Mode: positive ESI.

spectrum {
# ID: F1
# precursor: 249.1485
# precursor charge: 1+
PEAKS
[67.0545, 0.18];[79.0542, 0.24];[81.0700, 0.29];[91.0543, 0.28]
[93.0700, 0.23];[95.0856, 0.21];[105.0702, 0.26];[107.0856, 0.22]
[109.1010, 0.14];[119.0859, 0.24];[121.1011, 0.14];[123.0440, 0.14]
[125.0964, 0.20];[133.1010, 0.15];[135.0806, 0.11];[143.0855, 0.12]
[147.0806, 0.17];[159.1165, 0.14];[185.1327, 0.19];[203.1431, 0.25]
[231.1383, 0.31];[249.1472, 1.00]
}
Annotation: Ion formula C15H21O3+; adduct and structure open. Estimated probability 1.00. It comes off at 2.5 min.
Assigned peaks: 249.1472 = C15H21O3+ (precursor); 231.1383 = C15H19O2+; 203.1431 = C14H19O+; 185.1327 = C14H17+; 159.1165 = C12H15+; 147.0806 = C10H11O+; 143.0855 = C11H11+; 135.0806 = C9H11O+; 133.1010 = C10H13+; 125.0964 = C8H13O+; 123.0440 = C7H7O2+; 121.1011 = C9H13+; 119.0859 = C9H11+; 109.1010 = C8H13+; 107.0856 = C8H11+; 105.0702 = C8H9+; 95.0856 = C7H11+; 93.0700 = C7H9+; 91.0543 = C7H7+; 81.0700 = C6H9+; 79.0542 = C6H7+; 67.0545 = C5H7+
Structure candidates for C15H20O3 [M+H]+, most likely first: Atractylenolide III, C=C1CCCC2(C)CC3(O)OC(=O)C(C)=C3CC12, p=0.20; Rupestonic acid, C=C(C(=O)O)C1CCC(C)C2CC(=O)C(C)=C2C1, p=0.03; something else, p=0.77

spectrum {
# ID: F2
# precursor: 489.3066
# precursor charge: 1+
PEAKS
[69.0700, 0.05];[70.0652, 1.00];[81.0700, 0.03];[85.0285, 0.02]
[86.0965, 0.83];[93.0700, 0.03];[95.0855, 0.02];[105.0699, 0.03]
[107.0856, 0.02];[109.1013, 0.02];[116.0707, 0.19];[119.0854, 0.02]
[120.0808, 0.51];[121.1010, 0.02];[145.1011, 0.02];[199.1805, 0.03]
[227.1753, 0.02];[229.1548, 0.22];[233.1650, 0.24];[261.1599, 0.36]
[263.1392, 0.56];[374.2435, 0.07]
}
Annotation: C26H41N4O5+; most likely C26H40N4O5 as [M+H]+. No structure assigned. Likely class: Polypeptides. Estimated probability 0.95. It comes off at 2.5 min.
Assigned peaks: 374.2435 = C21H32N3O3+; 263.1392 = C14H19N2O3+; 261.1599 = C15H21N2O2+; 233.1650 = C14H21N2O+; 229.1548 = C11H21N2O3+; 120.0808 = C8H10N+; 116.0707 = C5H10NO2+; 86.0965 = C5H12N+; 70.0652 = C4H8N+; 69.0700 = C5H9+

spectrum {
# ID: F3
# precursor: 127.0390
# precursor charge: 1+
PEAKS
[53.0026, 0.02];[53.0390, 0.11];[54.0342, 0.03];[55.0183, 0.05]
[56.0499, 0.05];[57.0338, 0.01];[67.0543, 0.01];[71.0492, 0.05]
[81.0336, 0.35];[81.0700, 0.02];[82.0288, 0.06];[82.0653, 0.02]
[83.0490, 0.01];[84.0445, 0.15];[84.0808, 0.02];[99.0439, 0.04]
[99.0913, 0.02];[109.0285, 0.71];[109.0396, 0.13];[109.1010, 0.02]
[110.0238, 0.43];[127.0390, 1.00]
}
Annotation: Ion formula C6H7O3+; adduct and structure open. Estimated probability 1.00. It comes off at 2.6 min.
Assigned peaks: 127.0390 = C6H7O3+ (precursor); 109.0285 = C6H5O2+; 99.0439 = C5H7O2+; 81.0336 = C5H5O+; 71.0492 = C4H7O+; 55.0183 = C3H3O+; 53.0390 = C4H5+

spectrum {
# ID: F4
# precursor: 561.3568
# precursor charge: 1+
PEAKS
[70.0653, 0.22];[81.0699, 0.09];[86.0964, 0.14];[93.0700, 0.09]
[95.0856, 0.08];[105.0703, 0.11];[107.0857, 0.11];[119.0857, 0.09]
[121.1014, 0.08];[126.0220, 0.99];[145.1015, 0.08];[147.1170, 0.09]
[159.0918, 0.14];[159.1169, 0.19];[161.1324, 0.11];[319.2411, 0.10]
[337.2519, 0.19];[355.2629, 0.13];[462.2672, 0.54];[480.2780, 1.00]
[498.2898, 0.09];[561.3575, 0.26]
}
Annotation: Ion formula probably C28H53N2O7S+. Estimated probability 0.60. It comes off at 2.4 min.
Assigned peaks: 561.3575 = C28H53N2O7S+ (precursor); 498.2898 = C26H44NO6S+; 480.2780 = C26H42NO5S+; 462.2672 = C26H40NO4S+; 337.2519 = C16H37N2O3S+; 319.2411 = C16H35N2O2S+; 161.1324 = C12H17+; 159.1169 = C12H15+; 159.0918 = C10H11N2+; 147.1170 = C11H15+; 145.1015 = C11H13+; 126.0220 = C2H8NO3S+; 121.1014 = C9H13+; 119.0857 = C9H11+; 107.0857 = C8H11+; 105.0703 = C8H9+; 95.0856 = C7H11+; 93.0700 = C7H9+; 86.0964 = C5H12N+; 81.0699 = C6H9+; 70.0653 = C4H8N+

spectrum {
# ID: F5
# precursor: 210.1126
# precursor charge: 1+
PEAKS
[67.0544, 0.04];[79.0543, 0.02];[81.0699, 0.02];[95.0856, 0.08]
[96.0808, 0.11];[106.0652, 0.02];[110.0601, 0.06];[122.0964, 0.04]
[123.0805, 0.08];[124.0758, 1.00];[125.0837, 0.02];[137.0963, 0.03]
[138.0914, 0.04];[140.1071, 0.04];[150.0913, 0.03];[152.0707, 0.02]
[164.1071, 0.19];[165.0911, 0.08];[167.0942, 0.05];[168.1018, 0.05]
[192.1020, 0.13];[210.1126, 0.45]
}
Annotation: C11H16NO3+; most likely C11H15NO3 as [M+H]+. No structure assigned. Estimated probability 0.78. It comes off at 2.4 min.
Assigned peaks: 210.1126 = C11H16NO3+ (precursor); 192.1020 = C11H14NO2+; 168.1018 = C9H14NO2+; 165.0911 = C10H13O2+; 164.1071 = C10H14NO+; 140.1071 = C8H14NO+; 124.0758 = C7H10NO+; 123.0805 = C8H11O+; 122.0964 = C8H12N+; 110.0601 = C6H8NO+; 96.0808 = C6H10N+; 95.0856 = C7H11+

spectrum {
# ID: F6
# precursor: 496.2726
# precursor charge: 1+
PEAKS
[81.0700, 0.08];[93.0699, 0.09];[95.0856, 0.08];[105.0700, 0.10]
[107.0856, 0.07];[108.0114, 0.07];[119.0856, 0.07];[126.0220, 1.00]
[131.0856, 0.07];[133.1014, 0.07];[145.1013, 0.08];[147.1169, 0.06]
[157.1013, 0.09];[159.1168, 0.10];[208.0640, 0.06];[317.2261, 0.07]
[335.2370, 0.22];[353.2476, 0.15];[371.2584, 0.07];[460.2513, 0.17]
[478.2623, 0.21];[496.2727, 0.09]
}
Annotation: Ion formula C26H42NO6S+; adduct and structure open. Estimated probability 1.00. It comes off at 2.5 min.
Assigned peaks: 496.2727 = C26H42NO6S+ (precursor); 478.2623 = C26H40NO5S+; 460.2513 = C26H38NO4S+; 371.2584 = C24H35O3+; 353.2476 = C24H33O2+; 335.2370 = C24H31O+; 317.2261 = C24H29+; 208.0640 = C7H14NO4S+; 159.1168 = C12H15+; 157.1013 = C12H13+; 147.1169 = C11H15+; 145.1013 = C11H13+; 133.1014 = C10H13+; 131.0856 = C10H11+; 126.0220 = C2H8NO3S+; 119.0856 = C9H11+; 108.0114 = C2H6NO2S+; 107.0856 = C8H11+; 105.0700 = C8H9+; 95.0856 = C7H11+; 93.0699 = C7H9+; 81.0700 = C6H9+

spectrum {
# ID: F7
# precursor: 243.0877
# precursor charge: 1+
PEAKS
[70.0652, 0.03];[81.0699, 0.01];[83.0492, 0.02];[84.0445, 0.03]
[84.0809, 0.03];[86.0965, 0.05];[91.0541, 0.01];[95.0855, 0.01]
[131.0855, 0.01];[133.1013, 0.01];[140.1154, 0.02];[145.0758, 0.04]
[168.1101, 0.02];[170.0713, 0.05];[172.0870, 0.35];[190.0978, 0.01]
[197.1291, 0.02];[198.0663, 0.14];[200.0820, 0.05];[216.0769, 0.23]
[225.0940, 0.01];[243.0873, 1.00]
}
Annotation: C12H10N4O2, [M+H]+: lumichrome or an isomer (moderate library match). [nH]1c(=O)[nH]c(=O)c2nc3cc(C)c(C)cc3nc12. It comes off at 2.4 min.
Assigned peaks: 243.0873 = C12H11N4O2+ (precursor); 216.0769 = C11H10N3O2+; 200.0820 = C11H10N3O+; 198.0663 = C11H8N3O+; 172.0870 = C10H10N3+; 170.0713 = C10H8N3+; 145.0758 = C9H9N2+

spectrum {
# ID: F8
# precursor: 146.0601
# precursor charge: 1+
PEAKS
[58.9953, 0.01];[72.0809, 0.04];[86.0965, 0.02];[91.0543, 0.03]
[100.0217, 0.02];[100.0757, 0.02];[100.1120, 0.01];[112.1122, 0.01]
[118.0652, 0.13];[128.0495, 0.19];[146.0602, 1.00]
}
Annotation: Ion formula C9H8NO+; adduct and structure open. Estimated probability 1.00. It comes off at 2.4 min.
Assigned peaks: 146.0602 = C9H8NO+ (precursor); 128.0495 = C9H6N+; 118.0652 = C8H8N+; 91.0543 = C7H7+

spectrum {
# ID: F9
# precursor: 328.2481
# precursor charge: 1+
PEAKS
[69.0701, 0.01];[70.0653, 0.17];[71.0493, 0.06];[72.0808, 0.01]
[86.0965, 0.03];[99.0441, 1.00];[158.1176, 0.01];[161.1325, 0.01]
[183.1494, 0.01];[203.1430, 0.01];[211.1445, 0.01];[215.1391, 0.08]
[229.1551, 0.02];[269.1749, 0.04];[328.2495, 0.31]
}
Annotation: Ion formula C18H34NO4+; adduct and structure open. Estimated probability 0.99. It comes off at 2.7 min.
Assigned peaks: 328.2495 = C18H34NO4+ (precursor); 99.0441 = C5H7O2+; 71.0493 = C4H7O+; 70.0653 = C4H8N+

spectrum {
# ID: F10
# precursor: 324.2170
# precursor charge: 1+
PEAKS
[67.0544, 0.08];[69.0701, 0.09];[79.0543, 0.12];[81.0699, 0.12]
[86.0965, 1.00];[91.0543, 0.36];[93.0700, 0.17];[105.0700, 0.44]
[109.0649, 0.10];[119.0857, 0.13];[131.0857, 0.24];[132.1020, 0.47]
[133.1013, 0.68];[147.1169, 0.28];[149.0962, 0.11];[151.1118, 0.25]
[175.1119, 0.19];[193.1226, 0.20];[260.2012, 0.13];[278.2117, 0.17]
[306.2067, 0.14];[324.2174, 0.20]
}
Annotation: JA-L-Ile, C18H29NO4, [M+H]+, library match (level 2). SMILES CCC=CCC1C(=O)CCC1CC(=O)NC(C(=O)O)C(C)CC No standard was run, so an isomer is possible. It comes off at 2.4 min.
Assigned peaks: 324.2174 = C18H30NO4+ (precursor); 306.2067 = C18H28NO3+; 278.2117 = C17H28NO2+; 260.2012 = C17H26NO+; 193.1226 = C12H17O2+; 175.1119 = C12H15O+; 151.1118 = C10H15O+; 149.0962 = C10H13O+; 147.1169 = C11H15+; 133.1013 = C10H13+; 132.1020 = C6H14NO2+; 131.0857 = C10H11+; 119.0857 = C9H11+; 109.0649 = C7H9O+; 105.0700 = C8H9+; 93.0700 = C7H9+; 91.0543 = C7H7+; 86.0965 = C5H12N+; 81.0699 = C6H9+; 79.0543 = C6H7+; 69.0701 = C5H9+; 67.0544 = C5H7+

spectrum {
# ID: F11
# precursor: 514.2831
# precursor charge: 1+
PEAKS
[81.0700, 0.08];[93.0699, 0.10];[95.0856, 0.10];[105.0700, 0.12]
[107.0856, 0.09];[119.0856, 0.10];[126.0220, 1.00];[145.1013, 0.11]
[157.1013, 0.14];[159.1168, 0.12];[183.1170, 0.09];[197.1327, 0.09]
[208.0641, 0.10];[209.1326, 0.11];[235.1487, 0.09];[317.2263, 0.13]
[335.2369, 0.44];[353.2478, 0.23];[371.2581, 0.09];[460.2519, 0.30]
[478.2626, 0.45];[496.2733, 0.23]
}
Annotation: C26H44NO7S+; most likely C26H43NO7S as [M+H]+. No structure assigned. Estimated probability 0.94. It comes off at 2.5 min.
Assigned peaks: 496.2733 = C26H42NO6S+; 478.2626 = C26H40NO5S+; 460.2519 = C26H38NO4S+; 371.2581 = C24H35O3+; 353.2478 = C24H33O2+; 335.2369 = C24H31O+; 317.2263 = C24H29+; 235.1487 = C18H19+; 209.1326 = C16H17+; 208.0641 = C7H14NO4S+; 197.1327 = C15H17+; 183.1170 = C14H15+; 159.1168 = C12H15+; 157.1013 = C12H13+; 145.1013 = C11H13+; 126.0220 = C2H8NO3S+; 119.0856 = C9H11+; 107.0856 = C8H11+; 105.0700 = C8H9+; 95.0856 = C7H11+; 93.0699 = C7H9+; 81.0700 = C6H9+
Structure candidates for C26H43NO7S [M+H]+, most likely first: 7-oxo-taurodeoxycholate, CC(CCC(=O)NCCS(=O)(=O)O)C1CCC2C3C(=O)CC4CC(O)CCC4(C)C3CC(O)C12C, p=0.07; CC(CCC(=O)NCCS(=O)(=O)O)C1CCC2C3C(=O)C(O)C4CC(O)CCC4(C)C3CCC12C (in silico), p=0.06; something else, p=0.87

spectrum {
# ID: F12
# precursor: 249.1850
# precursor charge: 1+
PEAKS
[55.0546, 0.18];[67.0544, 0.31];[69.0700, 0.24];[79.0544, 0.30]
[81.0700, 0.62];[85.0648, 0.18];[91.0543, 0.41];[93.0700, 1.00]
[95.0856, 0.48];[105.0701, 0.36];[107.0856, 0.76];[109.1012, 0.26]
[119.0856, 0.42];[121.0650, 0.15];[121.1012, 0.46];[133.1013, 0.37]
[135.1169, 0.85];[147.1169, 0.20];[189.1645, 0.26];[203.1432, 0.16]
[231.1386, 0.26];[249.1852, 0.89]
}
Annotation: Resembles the [M+H-H2O]+ spectrum of FA 18:3;O (m/z 277.2162); the precursor differs by -C2H4. Ion formula C16H25O2+. The link is tentative. It comes off at 2.5 min.
Assigned peaks: 249.1852 = C16H25O2+ (precursor); 147.1169 = C11H15+; 135.1169 = C10H15+; 133.1013 = C10H13+; 121.1012 = C9H13+; 119.0856 = C9H11+; 109.1012 = C8H13+; 107.0856 = C8H11+; 105.0701 = C8H9+; 95.0856 = C7H11+; 93.0700 = C7H9+; 91.0543 = C7H7+; 85.0648 = C5H9O+; 81.0700 = C6H9+; 79.0544 = C6H7+; 69.0700 = C5H9+; 67.0544 = C5H7+; 55.0546 = C4H7+

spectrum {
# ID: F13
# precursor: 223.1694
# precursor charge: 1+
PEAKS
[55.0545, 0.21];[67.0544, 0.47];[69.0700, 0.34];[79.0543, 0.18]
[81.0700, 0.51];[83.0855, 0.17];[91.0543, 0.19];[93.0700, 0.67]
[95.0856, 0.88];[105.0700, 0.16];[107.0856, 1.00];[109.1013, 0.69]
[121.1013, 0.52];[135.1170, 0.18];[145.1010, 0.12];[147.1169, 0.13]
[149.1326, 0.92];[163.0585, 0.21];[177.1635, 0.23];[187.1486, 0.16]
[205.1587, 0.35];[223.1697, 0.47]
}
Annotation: Ion formula C14H23O2+; adduct and structure open. Estimated probability 1.00. It comes off at 2.5 min.
Assigned peaks: 223.1697 = C14H23O2+ (precursor); 205.1587 = C14H21O+; 187.1486 = C14H19+; 177.1635 = C13H21+; 149.1326 = C11H17+; 147.1169 = C11H15+; 145.1010 = C11H13+; 135.1170 = C10H15+; 121.1013 = C9H13+; 109.1013 = C8H13+; 107.0856 = C8H11+; 105.0700 = C8H9+; 95.0856 = C7H11+; 93.0700 = C7H9+; 91.0543 = C7H7+; 83.0855 = C6H11+; 81.0700 = C6H9+; 79.0543 = C6H7+; 69.0700 = C5H9+; 67.0544 = C5H7+; 55.0545 = C4H7+

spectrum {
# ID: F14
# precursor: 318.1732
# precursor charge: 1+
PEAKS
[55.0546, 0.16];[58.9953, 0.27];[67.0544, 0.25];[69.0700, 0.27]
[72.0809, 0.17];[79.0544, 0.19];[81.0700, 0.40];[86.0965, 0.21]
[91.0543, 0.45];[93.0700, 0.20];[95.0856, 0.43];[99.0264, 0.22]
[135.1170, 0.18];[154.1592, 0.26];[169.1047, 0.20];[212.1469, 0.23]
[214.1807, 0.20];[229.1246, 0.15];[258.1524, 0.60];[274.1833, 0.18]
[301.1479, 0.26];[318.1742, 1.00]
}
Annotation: Ion formula C15H28NO4S+; adduct and structure open. Estimated probability 0.90. It comes off at 2.6 min.
Assigned peaks: 318.1742 = C15H28NO4S+ (precursor); 301.1479 = C15H25O4S+; 274.1833 = C14H28NO2S+; 258.1524 = C13H24NO2S+; 214.1807 = C12H24NO2+; 212.1469 = C12H22NS+; 169.1047 = C10H17S+; 154.1592 = C10H20N+; 135.1170 = C10H15+; 99.0264 = C5H7S+; 95.0856 = C7H11+; 93.0700 = C7H9+; 91.0543 = C7H7+; 86.0965 = C5H12N+; 81.0700 = C6H9+; 79.0544 = C6H7+; 72.0809 = C4H10N+; 69.0700 = C5H9+; 67.0544 = C5H7+; 58.9953 = C2H3S+; 55.0546 = C4H7+

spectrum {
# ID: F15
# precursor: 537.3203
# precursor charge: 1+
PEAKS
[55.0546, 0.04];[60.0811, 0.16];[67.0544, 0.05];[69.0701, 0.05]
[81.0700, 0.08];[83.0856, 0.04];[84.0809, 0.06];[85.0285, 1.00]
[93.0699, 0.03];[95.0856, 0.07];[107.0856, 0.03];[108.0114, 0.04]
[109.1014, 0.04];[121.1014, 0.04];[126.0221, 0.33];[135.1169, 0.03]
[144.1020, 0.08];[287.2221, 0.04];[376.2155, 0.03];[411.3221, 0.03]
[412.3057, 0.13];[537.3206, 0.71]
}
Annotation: C25H49N2O8S+; most likely C25H48N2O8S as [M+H]+. No structure assigned. Estimated probability 0.99. It comes off at 2.6 min.
Assigned peaks: 537.3206 = C25H49N2O8S+ (precursor); 412.3057 = C23H42NO5+; 144.1020 = C7H14NO2+; 126.0221 = C2H8NO3S+; 121.1014 = C9H13+; 109.1014 = C8H13+; 95.0856 = C7H11+; 85.0285 = C4H5O2+; 84.0809 = C5H10N+; 83.0856 = C6H11+; 81.0700 = C6H9+; 69.0701 = C5H9+; 67.0544 = C5H7+; 60.0811 = C3H10N+
Structure candidates for C25H48N2O8S [M+H]+, most likely first: C[N+](C)(C)CC(CC(=O)[O-])OC(=O)CCCCCCCCCCCCCCC(=O)NCCS(=O)(=O)O (in silico), p=0.21; something else, p=0.79

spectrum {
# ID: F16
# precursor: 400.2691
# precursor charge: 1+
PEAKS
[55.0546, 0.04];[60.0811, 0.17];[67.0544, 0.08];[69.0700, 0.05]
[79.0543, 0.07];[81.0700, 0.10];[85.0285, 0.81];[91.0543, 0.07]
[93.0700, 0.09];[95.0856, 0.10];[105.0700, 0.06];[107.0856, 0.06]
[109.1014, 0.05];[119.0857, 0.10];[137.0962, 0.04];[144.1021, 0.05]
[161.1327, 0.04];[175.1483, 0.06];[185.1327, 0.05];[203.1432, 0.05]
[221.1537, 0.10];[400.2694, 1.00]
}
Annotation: [M+H]+ of CAR 14:2;O2, C21H37NO6 (rule-based lipid annotation). It comes off at 2.6 min.
Assigned peaks: 400.2694 = C21H38NO6+ (precursor); 221.1537 = C14H21O2+; 203.1432 = C14H19O+; 185.1327 = C14H17+; 175.1483 = C13H19+; 161.1327 = C12H17+; 144.1021 = C7H14NO2+; 137.0962 = C9H13O+; 119.0857 = C9H11+; 109.1014 = C8H13+; 107.0856 = C8H11+; 105.0700 = C8H9+; 95.0856 = C7H11+; 93.0700 = C7H9+; 91.0543 = C7H7+; 85.0285 = C4H5O2+; 81.0700 = C6H9+; 79.0543 = C6H7+; 69.0700 = C5H9+; 67.0544 = C5H7+; 60.0811 = C3H10N+; 55.0546 = C4H7+

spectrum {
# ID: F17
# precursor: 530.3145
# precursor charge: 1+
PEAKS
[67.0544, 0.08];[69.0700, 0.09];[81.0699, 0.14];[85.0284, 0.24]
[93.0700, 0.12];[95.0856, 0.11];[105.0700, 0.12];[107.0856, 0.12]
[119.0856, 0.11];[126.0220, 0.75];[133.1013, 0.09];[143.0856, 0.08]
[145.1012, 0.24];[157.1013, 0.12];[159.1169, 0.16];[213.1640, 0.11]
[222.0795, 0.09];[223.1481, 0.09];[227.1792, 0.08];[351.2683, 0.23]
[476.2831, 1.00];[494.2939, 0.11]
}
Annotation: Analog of Taurocholic acid (CC(CCC(=O)NCCS(=O)(=O)O)C1CCC2C3C(O)CC4CC(O)CCC4(C)C3CC(O)C12C); mass difference +14.0157, +CH2. Likely C27H47NO7S, observed as [M+H]+. The link is tentative. It comes off at 2.6 min.
Assigned peaks: 351.2683 = C25H35O+; 227.1792 = C17H23+; 223.1481 = C17H19+; 222.0795 = C8H16NO4S+; 213.1640 = C16H21+; 159.1169 = C12H15+; 157.1013 = C12H13+; 145.1012 = C11H13+; 143.0856 = C11H11+; 133.1013 = C10H13+; 126.0220 = C2H8NO3S+; 119.0856 = C9H11+; 107.0856 = C8H11+; 105.0700 = C8H9+; 95.0856 = C7H11+; 93.0700 = C7H9+; 81.0699 = C6H9+; 67.0544 = C5H7+

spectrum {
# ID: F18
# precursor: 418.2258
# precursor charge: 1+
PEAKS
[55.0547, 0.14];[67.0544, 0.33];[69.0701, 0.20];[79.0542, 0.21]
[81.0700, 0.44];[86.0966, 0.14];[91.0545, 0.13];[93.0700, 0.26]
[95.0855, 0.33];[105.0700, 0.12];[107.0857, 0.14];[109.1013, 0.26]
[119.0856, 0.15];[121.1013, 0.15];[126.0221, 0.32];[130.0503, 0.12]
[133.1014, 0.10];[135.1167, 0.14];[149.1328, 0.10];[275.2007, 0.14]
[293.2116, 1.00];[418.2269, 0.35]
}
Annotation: Ion formula probably C20H36NO6S+. Estimated probability 0.81. It comes off at 2.5 min.
Assigned peaks: 418.2269 = C20H36NO6S+ (precursor); 293.2116 = C18H29O3+; 275.2007 = C18H27O2+; 149.1328 = C11H17+; 135.1167 = C10H15+; 133.1014 = C10H13+; 130.0503 = C5H8NO3+; 126.0221 = C2H8NO3S+; 121.1013 = C9H13+; 119.0856 = C9H11+; 109.1013 = C8H13+; 107.0857 = C8H11+; 105.0700 = C8H9+; 95.0855 = C7H11+; 93.0700 = C7H9+; 91.0545 = C7H7+; 86.0966 = C5H12N+; 81.0700 = C6H9+; 79.0542 = C6H7+; 69.0701 = C5H9+; 67.0544 = C5H7+; 55.0547 = C4H7+

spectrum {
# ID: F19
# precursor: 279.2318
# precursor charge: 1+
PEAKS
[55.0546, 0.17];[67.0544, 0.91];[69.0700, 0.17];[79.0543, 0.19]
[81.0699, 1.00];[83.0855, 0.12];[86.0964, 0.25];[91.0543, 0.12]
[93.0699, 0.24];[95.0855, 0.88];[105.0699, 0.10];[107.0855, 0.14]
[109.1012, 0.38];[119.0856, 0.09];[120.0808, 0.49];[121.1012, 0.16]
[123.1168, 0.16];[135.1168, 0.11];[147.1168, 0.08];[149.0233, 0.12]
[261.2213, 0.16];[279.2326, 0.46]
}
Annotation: [M+H]+ of FA 18:3, C18H30O2; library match, given at the level the spectrum supports. It comes off at 2.7 min.
Assigned peaks: 279.2326 = C18H31O2+ (precursor); 261.2213 = C18H29O+; 147.1168 = C11H15+; 135.1168 = C10H15+; 123.1168 = C9H15+; 121.1012 = C9H13+; 119.0856 = C9H11+; 109.1012 = C8H13+; 107.0855 = C8H11+; 105.0699 = C8H9+; 95.0855 = C7H11+; 93.0699 = C7H9+; 91.0543 = C7H7+; 83.0855 = C6H11+; 81.0699 = C6H9+; 79.0543 = C6H7+; 69.0700 = C5H9+; 67.0544 = C5H7+; 55.0546 = C4H7+

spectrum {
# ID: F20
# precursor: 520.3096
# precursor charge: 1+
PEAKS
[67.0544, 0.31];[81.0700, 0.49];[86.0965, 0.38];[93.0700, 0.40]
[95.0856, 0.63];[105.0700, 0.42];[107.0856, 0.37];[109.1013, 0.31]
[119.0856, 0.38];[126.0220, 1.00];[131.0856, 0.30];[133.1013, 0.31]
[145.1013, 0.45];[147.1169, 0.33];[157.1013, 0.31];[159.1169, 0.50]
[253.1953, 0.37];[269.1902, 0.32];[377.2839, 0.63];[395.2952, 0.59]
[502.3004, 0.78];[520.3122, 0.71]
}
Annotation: Formula only (level 4): ion C29H46NO5S+; adduct uncertain. It comes off at 2.6 min.
Assigned peaks: 520.3122 = C29H46NO5S+ (precursor); 502.3004 = C29H44NO4S+; 395.2952 = C27H39O2+; 377.2839 = C27H37O+; 269.1902 = C19H25O+; 253.1953 = C19H25+; 159.1169 = C12H15+; 157.1013 = C12H13+; 147.1169 = C11H15+; 145.1013 = C11H13+; 133.1013 = C10H13+; 131.0856 = C10H11+; 126.0220 = C2H8NO3S+; 119.0856 = C9H11+; 109.1013 = C8H13+; 107.0856 = C8H11+; 105.0700 = C8H9+; 95.0856 = C7H11+; 93.0700 = C7H9+; 86.0965 = C5H12N+; 81.0700 = C6H9+; 67.0544 = C5H7+

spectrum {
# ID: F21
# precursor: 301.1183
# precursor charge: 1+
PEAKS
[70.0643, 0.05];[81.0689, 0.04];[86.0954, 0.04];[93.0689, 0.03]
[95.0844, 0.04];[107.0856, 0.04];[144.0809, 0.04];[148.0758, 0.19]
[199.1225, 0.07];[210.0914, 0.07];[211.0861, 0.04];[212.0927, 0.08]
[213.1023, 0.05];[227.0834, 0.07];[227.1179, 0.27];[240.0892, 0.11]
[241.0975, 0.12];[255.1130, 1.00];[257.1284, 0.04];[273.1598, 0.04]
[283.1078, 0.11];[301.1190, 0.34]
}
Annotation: C16H17N2O4+; most likely C16H16N2O4 as [M+H]+. No structure assigned. Estimated probability 0.81. It comes off at 2.4 min.
Assigned peaks: 301.1190 = C16H17N2O4+ (precursor); 283.1078 = C16H15N2O3+; 255.1130 = C15H15N2O2+; 241.0975 = C14H13N2O2+; 240.0892 = C14H12N2O2+•; 227.1179 = C14H15N2O+; 213.1023 = C13H13N2O+; 212.0927 = C10H14NO4+; 211.0861 = C13H11N2O+; 210.0914 = C14H12NO+; 199.1225 = C13H15N2+; 148.0758 = C9H10NO+; 107.0856 = C8H11+; 70.0643 = C4H8N+

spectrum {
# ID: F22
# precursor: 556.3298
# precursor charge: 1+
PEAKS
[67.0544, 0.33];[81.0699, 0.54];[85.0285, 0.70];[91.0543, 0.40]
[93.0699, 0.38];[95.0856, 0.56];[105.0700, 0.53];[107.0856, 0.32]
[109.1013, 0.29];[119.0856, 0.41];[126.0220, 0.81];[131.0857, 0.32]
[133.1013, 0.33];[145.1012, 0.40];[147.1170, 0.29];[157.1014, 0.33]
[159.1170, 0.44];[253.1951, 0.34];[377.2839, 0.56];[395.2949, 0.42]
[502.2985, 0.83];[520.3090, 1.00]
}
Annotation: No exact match. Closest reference: Taurodeoxycholic acid, CC(CCC(=O)NCCS(=O)(=O)O)C1CCC2C3CCC4CC(O)CCC4(C)C3CC(O)C12C ([M+H]+ 500.3040), shifted by +56.0262 (+C3H4O). So [M+H]+ of C29H49NO7S. The scaffold is a hypothesis. It comes off at 2.6 min.
Assigned peaks: 520.3090 = C29H46NO5S+; 395.2949 = C27H39O2+; 377.2839 = C27H37O+; 159.1170 = C12H15+; 157.1014 = C12H13+; 147.1170 = C11H15+; 145.1012 = C11H13+; 133.1013 = C10H13+; 131.0857 = C10H11+; 126.0220 = C2H8NO3S+; 119.0856 = C9H11+; 109.1013 = C8H13+; 107.0856 = C8H11+; 105.0700 = C8H9+; 95.0856 = C7H11+; 93.0699 = C7H9+; 91.0543 = C7H7+; 81.0699 = C6H9+; 67.0544 = C5H7+

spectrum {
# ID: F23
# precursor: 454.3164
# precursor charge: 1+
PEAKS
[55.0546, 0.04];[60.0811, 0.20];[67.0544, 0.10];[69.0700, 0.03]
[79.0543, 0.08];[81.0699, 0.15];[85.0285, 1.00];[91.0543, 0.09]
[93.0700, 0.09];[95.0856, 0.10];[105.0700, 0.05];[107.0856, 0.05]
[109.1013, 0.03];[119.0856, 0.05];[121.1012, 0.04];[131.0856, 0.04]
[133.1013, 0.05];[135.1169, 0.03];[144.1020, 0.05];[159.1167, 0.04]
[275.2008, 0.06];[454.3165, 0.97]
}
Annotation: [M+H]+ of CAR 18:3;O2, C25H43NO6 (rule-based lipid annotation). Only the carbons, unsaturation and extra oxygens of the chain are known. It comes off at 2.7 min.
Assigned peaks: 454.3165 = C25H44NO6+ (precursor); 275.2008 = C18H27O2+; 144.1020 = C7H14NO2+; 133.1013 = C10H13+; 131.0856 = C10H11+; 121.1012 = C9H13+; 119.0856 = C9H11+; 107.0856 = C8H11+; 105.0700 = C8H9+; 95.0856 = C7H11+; 93.0700 = C7H9+; 91.0543 = C7H7+; 85.0285 = C4H5O2+; 81.0699 = C6H9+; 79.0543 = C6H7+; 67.0544 = C5H7+; 60.0811 = C3H10N+

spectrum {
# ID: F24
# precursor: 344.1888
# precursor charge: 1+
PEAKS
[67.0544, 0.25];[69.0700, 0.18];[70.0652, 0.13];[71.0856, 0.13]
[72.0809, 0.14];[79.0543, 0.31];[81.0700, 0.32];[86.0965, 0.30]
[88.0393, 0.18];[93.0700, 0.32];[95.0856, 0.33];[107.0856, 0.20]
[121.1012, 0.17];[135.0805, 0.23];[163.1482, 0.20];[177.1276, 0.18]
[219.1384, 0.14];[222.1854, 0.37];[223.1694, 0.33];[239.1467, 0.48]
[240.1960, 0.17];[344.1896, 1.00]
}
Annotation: Ion formula probably C17H30NO4S+. Estimated probability 0.69. It comes off at 2.7 min.
Assigned peaks: 344.1896 = C17H30NO4S+ (precursor); 240.1960 = C14H26NO2+; 239.1467 = C14H23OS+; 223.1694 = C14H23O2+; 222.1854 = C14H24NO+; 219.1384 = C14H19O2+; 177.1276 = C12H17O+; 163.1482 = C12H19+; 135.0805 = C9H11O+; 121.1012 = C9H13+; 107.0856 = C8H11+; 95.0856 = C7H11+; 93.0700 = C7H9+; 88.0393 = C3H6NO2+; 86.0965 = C5H12N+; 81.0700 = C6H9+; 79.0543 = C6H7+; 72.0809 = C4H10N+; 71.0856 = C5H11+; 70.0652 = C4H8N+; 69.0700 = C5H9+; 67.0544 = C5H7+

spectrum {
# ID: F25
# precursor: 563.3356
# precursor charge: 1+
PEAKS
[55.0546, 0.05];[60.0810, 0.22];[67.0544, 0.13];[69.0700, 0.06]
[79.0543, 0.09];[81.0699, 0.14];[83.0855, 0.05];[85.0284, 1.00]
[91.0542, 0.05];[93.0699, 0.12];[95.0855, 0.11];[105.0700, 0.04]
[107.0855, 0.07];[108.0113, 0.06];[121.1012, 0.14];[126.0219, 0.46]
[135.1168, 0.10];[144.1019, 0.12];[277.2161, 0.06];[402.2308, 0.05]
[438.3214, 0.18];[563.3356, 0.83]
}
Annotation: C27H51N2O8S+; most likely C27H50N2O8S as [M+H]+. No structure assigned. Estimated probability 0.94. It comes off at 2.6 min.
Assigned peaks: 563.3356 = C27H51N2O8S+ (precursor); 438.3214 = C25H44NO5+; 402.2308 = C20H36NO5S+; 277.2161 = C18H29O2+; 144.1019 = C7H14NO2+; 135.1168 = C10H15+; 126.0219 = C2H8NO3S+; 121.1012 = C9H13+; 108.0113 = C2H6NO2S+; 107.0855 = C8H11+; 105.0700 = C8H9+; 95.0855 = C7H11+; 93.0699 = C7H9+; 91.0542 = C7H7+; 85.0284 = C4H5O2+; 83.0855 = C6H11+; 81.0699 = C6H9+; 79.0543 = C6H7+; 69.0700 = C5H9+; 67.0544 = C5H7+; 60.0810 = C3H10N+; 55.0546 = C4H7+
Structure candidates for C27H50N2O8S [M+H]+, most likely first: C[N+](C)(C)CC(CC(=O)[O-])OC(=O)CCCCCCCC=CCCCCCCCC(=O)NCCS(=O)(=O)O (in silico), p=0.19; something else, p=0.81

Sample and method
Organism or sample type: Mus musculus
Mass spectrometer: Q Exactive
Preparation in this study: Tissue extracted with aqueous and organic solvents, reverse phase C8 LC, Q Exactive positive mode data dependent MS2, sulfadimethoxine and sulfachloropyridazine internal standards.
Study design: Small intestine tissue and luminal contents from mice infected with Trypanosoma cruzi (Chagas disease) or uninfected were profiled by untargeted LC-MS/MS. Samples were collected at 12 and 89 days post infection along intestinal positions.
Run details: method: C8 reverse phase, positive mode, Q Exactive ddMS2; treatment: Trypanosoma cruzi infection; time: 89 days post infection; material: small intestine contents
Data set: Mice GIMap Small-Intestine Positive
